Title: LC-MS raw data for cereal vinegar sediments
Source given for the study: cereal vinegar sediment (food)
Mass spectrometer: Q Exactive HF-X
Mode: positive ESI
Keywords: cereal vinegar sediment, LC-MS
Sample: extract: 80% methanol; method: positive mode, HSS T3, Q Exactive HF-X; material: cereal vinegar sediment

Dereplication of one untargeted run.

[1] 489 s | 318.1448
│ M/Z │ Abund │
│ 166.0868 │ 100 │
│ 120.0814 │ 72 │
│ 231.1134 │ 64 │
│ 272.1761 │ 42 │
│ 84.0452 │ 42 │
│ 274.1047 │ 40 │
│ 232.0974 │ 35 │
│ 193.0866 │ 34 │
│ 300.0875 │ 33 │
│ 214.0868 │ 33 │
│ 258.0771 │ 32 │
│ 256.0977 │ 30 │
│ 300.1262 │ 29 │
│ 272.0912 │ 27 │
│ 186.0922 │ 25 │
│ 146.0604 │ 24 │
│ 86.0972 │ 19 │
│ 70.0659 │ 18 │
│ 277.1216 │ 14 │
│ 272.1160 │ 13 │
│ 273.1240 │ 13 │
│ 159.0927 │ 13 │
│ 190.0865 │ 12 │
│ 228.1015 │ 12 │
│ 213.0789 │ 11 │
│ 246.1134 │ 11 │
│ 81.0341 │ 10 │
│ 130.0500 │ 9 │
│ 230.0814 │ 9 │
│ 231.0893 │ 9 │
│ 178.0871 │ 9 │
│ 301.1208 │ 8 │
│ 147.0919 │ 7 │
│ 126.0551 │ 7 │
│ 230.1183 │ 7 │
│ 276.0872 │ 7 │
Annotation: Fragments: 232.0974 C13H14NO3+, 231.1134 C13H15N2O2+, 193.0866 C11H13O3+, 166.0868 C9H12NO2+, 120.0814 C8H10N+, 84.0452 C4H6NO+. Tentative composition C16H20N3O4+.

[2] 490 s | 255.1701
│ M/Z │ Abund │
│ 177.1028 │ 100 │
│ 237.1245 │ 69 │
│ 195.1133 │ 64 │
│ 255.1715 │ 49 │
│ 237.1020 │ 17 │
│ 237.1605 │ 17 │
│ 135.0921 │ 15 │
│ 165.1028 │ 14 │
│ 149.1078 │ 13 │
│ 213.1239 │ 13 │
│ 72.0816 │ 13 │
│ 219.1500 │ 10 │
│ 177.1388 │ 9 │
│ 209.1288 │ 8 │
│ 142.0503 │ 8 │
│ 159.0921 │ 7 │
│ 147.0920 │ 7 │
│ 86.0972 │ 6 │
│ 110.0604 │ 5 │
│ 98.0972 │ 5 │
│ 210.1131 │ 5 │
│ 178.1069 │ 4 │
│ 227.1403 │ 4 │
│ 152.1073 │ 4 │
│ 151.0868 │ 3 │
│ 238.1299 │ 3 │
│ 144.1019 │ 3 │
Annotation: Fragment formulas: 237.1605 C13H21N2O2+, 195.1133 C10H15N2O2+, 177.1028 C10H13N2O+, 165.1028 C9H13N2O+, 149.1078 C9H13N2+, 135.0921 C8H11N2+. Composition C13H23N2O3+; not identified further.

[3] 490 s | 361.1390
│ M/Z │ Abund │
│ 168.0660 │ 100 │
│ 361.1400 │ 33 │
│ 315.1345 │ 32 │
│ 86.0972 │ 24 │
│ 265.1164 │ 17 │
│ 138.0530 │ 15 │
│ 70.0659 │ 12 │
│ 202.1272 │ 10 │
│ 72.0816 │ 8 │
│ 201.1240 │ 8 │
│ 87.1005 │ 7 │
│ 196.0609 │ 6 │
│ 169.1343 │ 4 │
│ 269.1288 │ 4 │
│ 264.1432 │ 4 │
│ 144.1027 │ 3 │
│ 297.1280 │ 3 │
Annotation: Composition C18H21N2O6+; not identified further.

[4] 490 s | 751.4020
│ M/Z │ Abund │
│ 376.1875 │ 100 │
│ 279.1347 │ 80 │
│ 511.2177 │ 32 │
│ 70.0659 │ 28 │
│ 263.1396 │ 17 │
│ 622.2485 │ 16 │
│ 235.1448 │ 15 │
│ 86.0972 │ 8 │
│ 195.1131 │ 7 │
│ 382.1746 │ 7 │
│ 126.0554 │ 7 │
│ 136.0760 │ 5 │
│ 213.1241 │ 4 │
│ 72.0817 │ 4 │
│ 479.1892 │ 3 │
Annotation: Main product ions: 511.2177 C21H31N6O9+, 376.1875 C19H26N3O5+, 279.1347 C14H19N2O4+, 70.0659 C4H8N+. C39H55N6O9+; most likely C39H54N6O9 as [M+H]+. No structure assigned.
Structure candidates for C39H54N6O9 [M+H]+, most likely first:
  CCC(C)C(NC(=O)C(NC(=O)C(N)Cc1ccc(O)cc1)C(C)C)C(=O)N1CCCC1C(=O)N1CCCC1C(=O)NC(Cc1ccc(O)cc1)C(=O)O (in silico), p=0.07
  CC(C)CC(NC(=O)C(NC(=O)C(N)Cc1ccc(O)cc1)C(C)C)C(=O)N1CCCC1C(=O)N1CCCC1C(=O)NC(Cc1ccc(O)cc1)C(=O)O (in silico), p=0.06
  other, p=0.87

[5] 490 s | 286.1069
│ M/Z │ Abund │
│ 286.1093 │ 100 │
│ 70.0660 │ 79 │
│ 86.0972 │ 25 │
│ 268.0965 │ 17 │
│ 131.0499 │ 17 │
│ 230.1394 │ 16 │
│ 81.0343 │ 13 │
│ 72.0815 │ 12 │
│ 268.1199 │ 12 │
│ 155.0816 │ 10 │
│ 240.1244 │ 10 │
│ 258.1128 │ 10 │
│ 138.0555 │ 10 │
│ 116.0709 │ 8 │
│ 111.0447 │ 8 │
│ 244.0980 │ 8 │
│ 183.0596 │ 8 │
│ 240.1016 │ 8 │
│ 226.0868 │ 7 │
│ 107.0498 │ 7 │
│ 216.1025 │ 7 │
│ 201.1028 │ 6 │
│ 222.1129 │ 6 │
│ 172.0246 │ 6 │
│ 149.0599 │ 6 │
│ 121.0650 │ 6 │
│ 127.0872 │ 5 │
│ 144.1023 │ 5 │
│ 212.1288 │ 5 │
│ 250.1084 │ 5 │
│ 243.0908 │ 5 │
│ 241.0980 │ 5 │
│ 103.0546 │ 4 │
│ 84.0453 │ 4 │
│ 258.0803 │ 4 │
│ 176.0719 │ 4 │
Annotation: Composition C16H16NO4+; not identified further.

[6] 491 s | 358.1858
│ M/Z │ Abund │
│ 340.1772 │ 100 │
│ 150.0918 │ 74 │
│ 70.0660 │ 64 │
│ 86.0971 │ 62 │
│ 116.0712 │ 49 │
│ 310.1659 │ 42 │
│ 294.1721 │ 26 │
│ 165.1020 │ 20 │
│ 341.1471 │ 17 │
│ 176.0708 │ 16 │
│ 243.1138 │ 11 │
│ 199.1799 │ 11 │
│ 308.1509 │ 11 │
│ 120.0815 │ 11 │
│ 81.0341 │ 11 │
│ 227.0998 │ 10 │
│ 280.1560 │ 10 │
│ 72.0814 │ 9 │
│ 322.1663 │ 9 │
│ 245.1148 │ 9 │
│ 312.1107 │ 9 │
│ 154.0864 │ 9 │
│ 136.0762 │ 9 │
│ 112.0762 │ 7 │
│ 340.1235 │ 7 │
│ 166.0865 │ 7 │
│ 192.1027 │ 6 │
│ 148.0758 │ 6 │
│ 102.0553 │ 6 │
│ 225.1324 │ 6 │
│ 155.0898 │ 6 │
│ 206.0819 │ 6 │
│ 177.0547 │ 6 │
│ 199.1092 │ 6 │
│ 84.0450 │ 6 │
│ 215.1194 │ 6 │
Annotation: Tentative composition C17H28NO7+.

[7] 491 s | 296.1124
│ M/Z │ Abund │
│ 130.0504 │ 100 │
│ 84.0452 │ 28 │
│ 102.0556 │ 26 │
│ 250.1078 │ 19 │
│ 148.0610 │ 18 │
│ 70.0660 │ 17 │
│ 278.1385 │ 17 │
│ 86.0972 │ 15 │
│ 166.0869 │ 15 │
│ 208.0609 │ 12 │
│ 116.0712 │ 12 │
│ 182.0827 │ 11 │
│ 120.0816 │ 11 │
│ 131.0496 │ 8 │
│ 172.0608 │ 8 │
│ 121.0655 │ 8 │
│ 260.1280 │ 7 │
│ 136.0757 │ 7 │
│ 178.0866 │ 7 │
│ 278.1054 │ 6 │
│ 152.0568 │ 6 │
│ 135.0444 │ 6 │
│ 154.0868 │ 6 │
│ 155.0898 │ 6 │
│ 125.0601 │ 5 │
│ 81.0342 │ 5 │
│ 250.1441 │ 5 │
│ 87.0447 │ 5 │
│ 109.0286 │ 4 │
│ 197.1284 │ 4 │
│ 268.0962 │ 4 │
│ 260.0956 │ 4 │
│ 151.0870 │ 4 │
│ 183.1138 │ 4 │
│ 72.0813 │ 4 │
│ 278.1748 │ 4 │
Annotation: C14H18NO6+; most likely C14H17NO6 as [M+H]+. No structure assigned.

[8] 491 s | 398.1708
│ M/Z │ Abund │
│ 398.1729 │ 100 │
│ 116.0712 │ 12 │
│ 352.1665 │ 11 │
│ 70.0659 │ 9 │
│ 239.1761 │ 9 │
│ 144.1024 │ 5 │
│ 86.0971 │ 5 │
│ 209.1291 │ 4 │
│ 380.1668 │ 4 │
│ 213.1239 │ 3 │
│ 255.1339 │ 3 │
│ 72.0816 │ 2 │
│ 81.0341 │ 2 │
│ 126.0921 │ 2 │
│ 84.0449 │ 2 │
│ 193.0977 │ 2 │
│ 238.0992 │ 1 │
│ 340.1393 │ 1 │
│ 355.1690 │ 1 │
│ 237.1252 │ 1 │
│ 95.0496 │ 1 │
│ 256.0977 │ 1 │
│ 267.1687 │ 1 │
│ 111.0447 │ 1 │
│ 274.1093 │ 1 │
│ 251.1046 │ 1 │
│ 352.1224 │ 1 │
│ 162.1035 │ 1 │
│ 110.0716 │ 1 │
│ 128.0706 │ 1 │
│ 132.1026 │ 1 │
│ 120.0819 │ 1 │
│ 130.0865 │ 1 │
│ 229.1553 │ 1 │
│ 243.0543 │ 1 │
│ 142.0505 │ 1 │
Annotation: Level 4: C21H24N3O5+.

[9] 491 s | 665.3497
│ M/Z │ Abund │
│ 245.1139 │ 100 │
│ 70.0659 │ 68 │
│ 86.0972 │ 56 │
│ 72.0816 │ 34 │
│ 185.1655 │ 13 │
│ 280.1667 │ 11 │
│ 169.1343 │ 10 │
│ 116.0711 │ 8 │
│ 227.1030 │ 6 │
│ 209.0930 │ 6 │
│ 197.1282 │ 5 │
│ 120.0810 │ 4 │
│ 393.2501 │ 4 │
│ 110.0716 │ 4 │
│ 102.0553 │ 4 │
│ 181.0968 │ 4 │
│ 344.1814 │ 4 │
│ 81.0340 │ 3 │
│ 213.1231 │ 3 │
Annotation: Assigned ions: 280.1667 C14H22N3O3+, 245.1139 C10H17N2O5+, 185.1655 C10H21N2O+, 86.0972 C5H12N+, 72.0816 C4H10N+, 70.0659 C4H8N+. C31H49N6O10+; most likely C31H48N6O10 as [M+H]+. No structure assigned.

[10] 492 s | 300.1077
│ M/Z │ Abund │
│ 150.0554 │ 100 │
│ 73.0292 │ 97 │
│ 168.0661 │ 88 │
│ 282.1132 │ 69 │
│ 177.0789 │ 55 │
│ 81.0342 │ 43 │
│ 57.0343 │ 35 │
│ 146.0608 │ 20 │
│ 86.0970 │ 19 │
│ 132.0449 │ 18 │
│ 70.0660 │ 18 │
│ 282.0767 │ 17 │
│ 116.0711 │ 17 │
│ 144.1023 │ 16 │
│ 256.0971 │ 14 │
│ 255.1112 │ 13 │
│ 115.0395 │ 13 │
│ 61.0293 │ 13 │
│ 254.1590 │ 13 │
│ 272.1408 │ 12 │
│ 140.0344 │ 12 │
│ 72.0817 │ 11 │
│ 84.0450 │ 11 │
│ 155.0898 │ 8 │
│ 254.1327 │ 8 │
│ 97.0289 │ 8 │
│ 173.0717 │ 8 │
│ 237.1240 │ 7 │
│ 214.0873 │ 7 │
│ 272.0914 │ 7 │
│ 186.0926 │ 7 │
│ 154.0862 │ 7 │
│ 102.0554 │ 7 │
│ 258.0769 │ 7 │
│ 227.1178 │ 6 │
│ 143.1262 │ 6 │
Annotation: C13H18NO7+; most likely C13H17NO7 as [M+H]+. No structure assigned.

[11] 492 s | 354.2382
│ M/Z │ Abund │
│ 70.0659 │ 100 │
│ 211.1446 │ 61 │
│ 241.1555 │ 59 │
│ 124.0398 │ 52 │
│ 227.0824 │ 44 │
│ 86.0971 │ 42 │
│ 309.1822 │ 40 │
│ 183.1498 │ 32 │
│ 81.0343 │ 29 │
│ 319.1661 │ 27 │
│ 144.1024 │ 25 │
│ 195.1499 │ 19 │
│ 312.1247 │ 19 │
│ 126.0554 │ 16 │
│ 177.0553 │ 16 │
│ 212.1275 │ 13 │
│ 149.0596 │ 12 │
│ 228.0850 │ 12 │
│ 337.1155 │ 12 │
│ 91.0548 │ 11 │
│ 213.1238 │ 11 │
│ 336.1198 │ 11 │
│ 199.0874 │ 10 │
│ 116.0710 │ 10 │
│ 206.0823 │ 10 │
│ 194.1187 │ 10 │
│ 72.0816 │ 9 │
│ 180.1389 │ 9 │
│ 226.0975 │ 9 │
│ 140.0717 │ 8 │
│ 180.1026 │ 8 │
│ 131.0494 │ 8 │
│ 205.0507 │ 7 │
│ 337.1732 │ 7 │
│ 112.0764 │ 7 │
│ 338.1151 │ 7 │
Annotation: Fragments: 241.1555 C12H21N2O3+, 211.1446 C11H19N2O2+, 70.0659 C4H8N+. C18H32N3O4+; most likely C18H31N3O4 as [M+H]+. No structure assigned.

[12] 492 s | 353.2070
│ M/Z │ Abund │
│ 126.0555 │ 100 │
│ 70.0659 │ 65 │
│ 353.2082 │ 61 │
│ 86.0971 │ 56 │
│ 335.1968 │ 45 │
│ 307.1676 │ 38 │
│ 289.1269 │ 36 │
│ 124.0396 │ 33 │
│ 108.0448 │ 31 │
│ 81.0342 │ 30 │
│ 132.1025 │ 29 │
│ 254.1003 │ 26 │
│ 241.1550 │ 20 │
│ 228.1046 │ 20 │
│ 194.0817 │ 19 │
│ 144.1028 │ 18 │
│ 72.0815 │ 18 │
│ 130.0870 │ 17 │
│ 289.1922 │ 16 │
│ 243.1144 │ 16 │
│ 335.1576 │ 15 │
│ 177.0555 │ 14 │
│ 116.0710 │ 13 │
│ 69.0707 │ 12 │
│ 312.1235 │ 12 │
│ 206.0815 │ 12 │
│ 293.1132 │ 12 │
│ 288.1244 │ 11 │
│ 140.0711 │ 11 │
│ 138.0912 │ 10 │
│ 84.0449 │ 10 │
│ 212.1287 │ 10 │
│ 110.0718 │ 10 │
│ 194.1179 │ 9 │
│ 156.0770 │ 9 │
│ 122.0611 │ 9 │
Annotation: Fragment formulas: 307.1676 C16H23N2O4+, 126.0555 C6H8NO2+, 124.0396 C6H6NO2+, 108.0448 C6H6NO+, 86.0971 C5H12N+, 70.0659 C4H8N+. C18H29N2O5+; most likely C18H28N2O5 as [M+H]+. No structure assigned.
